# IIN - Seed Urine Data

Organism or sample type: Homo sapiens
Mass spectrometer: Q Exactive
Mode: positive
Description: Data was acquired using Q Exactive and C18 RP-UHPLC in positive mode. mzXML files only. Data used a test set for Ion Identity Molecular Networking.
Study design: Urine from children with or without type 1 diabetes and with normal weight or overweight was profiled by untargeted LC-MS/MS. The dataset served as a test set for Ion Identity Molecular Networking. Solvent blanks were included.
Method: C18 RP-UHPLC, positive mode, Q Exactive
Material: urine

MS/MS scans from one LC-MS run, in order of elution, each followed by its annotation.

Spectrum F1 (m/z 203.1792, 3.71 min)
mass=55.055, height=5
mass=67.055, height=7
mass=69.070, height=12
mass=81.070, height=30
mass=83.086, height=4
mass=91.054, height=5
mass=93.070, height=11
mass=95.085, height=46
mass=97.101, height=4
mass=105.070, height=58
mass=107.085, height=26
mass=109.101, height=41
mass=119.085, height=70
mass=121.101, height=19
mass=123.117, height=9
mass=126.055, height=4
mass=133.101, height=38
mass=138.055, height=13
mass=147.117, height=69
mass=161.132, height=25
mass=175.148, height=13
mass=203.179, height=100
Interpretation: Composition C15H23+; not identified further. (p = 1.00).
Peak assignments: m/z 55.055 C4H7+ (C11H16 lost) | m/z 67.055 C5H7+ (C10H16 lost) | m/z 69.070 C5H9+ (C10H14 lost) | m/z 81.070 C6H9+ (C9H14 lost) | m/z 83.086 C6H11+ (C9H12 lost) | m/z 91.054 C7H7+ (C8H16 lost) | m/z 93.070 C7H9+ (C8H14 lost) | m/z 95.085 C7H11+ (C8H12 lost) | m/z 97.101 C7H13+ (C8H10 lost) | m/z 105.070 C8H9+ (C7H14 lost) | m/z 107.085 C8H11+ (C7H12 lost) | m/z 109.101 C8H13+ (C7H10 lost) | m/z 119.085 C9H11+ (C6H12 lost) | m/z 121.101 C9H13+ (C6H10 lost) | m/z 123.117 C9H15+ (C6H8 lost) | m/z 133.101 C10H13+ (C5H10 lost) | m/z 147.117 C11H15+ (C4H8 lost) | m/z 161.132 C12H17+ (C3H6 lost) | m/z 175.148 C13H19+ (C2H4 lost) | m/z 203.179 C15H23+ precursor

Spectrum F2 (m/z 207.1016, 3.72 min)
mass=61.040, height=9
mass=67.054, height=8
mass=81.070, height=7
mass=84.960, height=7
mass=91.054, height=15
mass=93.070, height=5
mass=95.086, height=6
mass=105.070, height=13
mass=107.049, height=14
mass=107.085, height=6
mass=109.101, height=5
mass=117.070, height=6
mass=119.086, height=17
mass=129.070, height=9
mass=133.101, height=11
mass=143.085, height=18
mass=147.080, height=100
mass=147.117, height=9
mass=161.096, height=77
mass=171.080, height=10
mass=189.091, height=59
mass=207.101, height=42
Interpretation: Composition C12H15O3+; not identified further. (p = 1.00).
Peak assignments: m/z 67.054 C5H7+ (C7H8O3 lost) | m/z 81.070 C6H9+ (C6H6O3 lost) | m/z 91.054 C7H7+ (C5H8O3 lost) | m/z 93.070 C7H9+ (C5H6O3 lost) | m/z 95.086 C7H11+ (C5H4O3 lost) | m/z 105.070 C8H9+ (C4H6O3 lost) | m/z 107.049 C7H7O+ (C5H8O2 lost) | m/z 107.085 C8H11+ (C4H4O3 lost) | m/z 109.101 C8H13+ (C4H2O3 lost) | m/z 117.070 C9H9+ (C3H6O3 lost) | m/z 119.086 C9H11+ (C3H4O3 lost) | m/z 129.070 C10H9+ (C2H6O3 lost) | m/z 133.101 C10H13+ (C2H2O3 lost) | m/z 143.085 C11H11+ (CH2O2 + H2O lost) | m/z 147.080 C10H11O+ (C2H4O2 lost) | m/z 161.096 C11H13O+ (CH2O2 lost) | m/z 171.080 C12H11O+ (2 H2O lost) | m/z 189.091 C12H13O2+ (H2O lost) | m/z 207.101 C12H15O3+ precursor

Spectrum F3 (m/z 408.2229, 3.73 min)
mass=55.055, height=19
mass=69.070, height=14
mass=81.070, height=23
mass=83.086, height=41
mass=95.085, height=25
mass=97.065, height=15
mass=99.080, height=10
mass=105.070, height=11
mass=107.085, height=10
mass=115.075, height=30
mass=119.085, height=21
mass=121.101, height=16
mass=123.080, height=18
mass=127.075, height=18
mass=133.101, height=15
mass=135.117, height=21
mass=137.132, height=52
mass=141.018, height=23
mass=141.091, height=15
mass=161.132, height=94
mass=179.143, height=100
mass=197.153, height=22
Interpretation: Ion C18H34NO9+, likely [M+NH4]+ of C18H30O9; structure open. (p = 0.94).
Peak assignments: m/z 55.055 C4H7+ | m/z 69.070 C5H9+ | m/z 81.070 C6H9+ | m/z 83.086 C6H11+ | m/z 95.085 C7H11+ | m/z 97.065 C6H9O+ | m/z 99.080 C6H11O+ | m/z 105.070 C8H9+ | m/z 107.085 C8H11+ | m/z 115.075 C6H11O2+ | m/z 119.085 C9H11+ | m/z 121.101 C9H13+ | m/z 123.080 C8H11O+ | m/z 127.075 C7H11O2+ | m/z 133.101 C10H13+ | m/z 135.117 C10H15+ | m/z 137.132 C10H17+ | m/z 141.018 C6H5O4+ | m/z 141.091 C8H13O2+ | m/z 161.132 C12H17+ | m/z 179.143 C12H19O+ | m/z 197.153 C12H21O2+

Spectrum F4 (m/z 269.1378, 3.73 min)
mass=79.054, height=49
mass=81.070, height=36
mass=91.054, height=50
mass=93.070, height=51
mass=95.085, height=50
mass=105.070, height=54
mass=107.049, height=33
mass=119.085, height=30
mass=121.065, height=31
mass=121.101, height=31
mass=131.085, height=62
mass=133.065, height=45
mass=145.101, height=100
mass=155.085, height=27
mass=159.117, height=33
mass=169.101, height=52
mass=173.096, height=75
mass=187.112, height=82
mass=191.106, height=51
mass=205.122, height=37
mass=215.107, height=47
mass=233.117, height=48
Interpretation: Composition C14H21O5+; not identified further. (p = 1.00).
Peak assignments: m/z 79.054 C6H7+ (C8H14O5 lost) | m/z 81.070 C6H9+ (C8H12O5 lost) | m/z 91.054 C7H7+ (C7H14O5 lost) | m/z 93.070 C7H9+ (C7H12O5 lost) | m/z 95.085 C7H11+ (C7H10O5 lost) | m/z 105.070 C8H9+ (C6H12O5 lost) | m/z 107.049 C7H7O+ (C7H14O4 lost) | m/z 119.085 C9H11+ (C5H10O5 lost) | m/z 121.065 C8H9O+ (C6H12O4 lost) | m/z 121.101 C9H13+ (C5H8O5 lost) | m/z 131.085 C10H11+ (C4H10O5 lost) | m/z 133.065 C9H9O+ (C5H12O4 lost) | m/z 145.101 C11H13+ (C3H8O5 lost) | m/z 155.085 C12H11+ (C2H10O5 lost) | m/z 159.117 C12H15+ (C2H6O5 lost) | m/z 169.101 C13H13+ (CH8O5 lost) | m/z 173.096 C12H13O+ (C2H8O4 lost) | m/z 187.112 C13H15O+ (CH6O4 lost) | m/z 191.106 C12H15O2+ (C2H6O3 lost) | m/z 205.122 C13H17O2+ (CH2O2 + H2O lost) | m/z 215.107 C14H15O2+ (3 H2O lost) | m/z 233.117 C14H17O3+ (2 H2O lost)

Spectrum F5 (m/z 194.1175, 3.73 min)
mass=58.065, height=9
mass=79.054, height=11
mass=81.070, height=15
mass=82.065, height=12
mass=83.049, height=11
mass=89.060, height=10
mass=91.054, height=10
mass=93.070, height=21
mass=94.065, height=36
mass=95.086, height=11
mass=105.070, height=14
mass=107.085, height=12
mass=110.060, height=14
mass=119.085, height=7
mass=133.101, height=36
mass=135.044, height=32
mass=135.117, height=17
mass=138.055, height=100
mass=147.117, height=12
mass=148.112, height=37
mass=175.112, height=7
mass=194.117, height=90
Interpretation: Ion C11H16NO2+, likely [M+H]+ of C11H15NO2; structure open. (p = 0.83).
Peak assignments: m/z 58.065 C3H8N+ (C8H8O2 lost) | m/z 79.054 C6H7+ (C5H9NO2 lost) | m/z 81.070 C6H9+ (C5H7NO2 lost) | m/z 82.065 C5H8N+ (C6H8O2 lost) | m/z 83.049 C5H7O+ (C6H9NO lost) | m/z 91.054 C7H7+ (C4H9NO2 lost) | m/z 93.070 C7H9+ (C4H7NO2 lost) | m/z 94.065 C6H8N+ (C5H8O2 lost) | m/z 95.086 C7H11+ (C4H5NO2 lost) | m/z 105.070 C8H9+ (C3H7NO2 lost) | m/z 107.085 C8H11+ (C3H5NO2 lost) | m/z 110.060 C6H8NO+ (C5H8O lost) | m/z 119.085 C9H11+ (C2H5NO2 lost) | m/z 133.101 C10H13+ (CH3NO2 lost) | m/z 135.044 C8H7O2+ (C3H9N lost) | m/z 135.117 C10H15+ (CHNO2 lost) | m/z 138.055 C7H8NO2+ (C4H8 lost) | m/z 148.112 C10H14N+ (CH2O2 lost) | m/z 194.117 C11H16NO2+ precursor
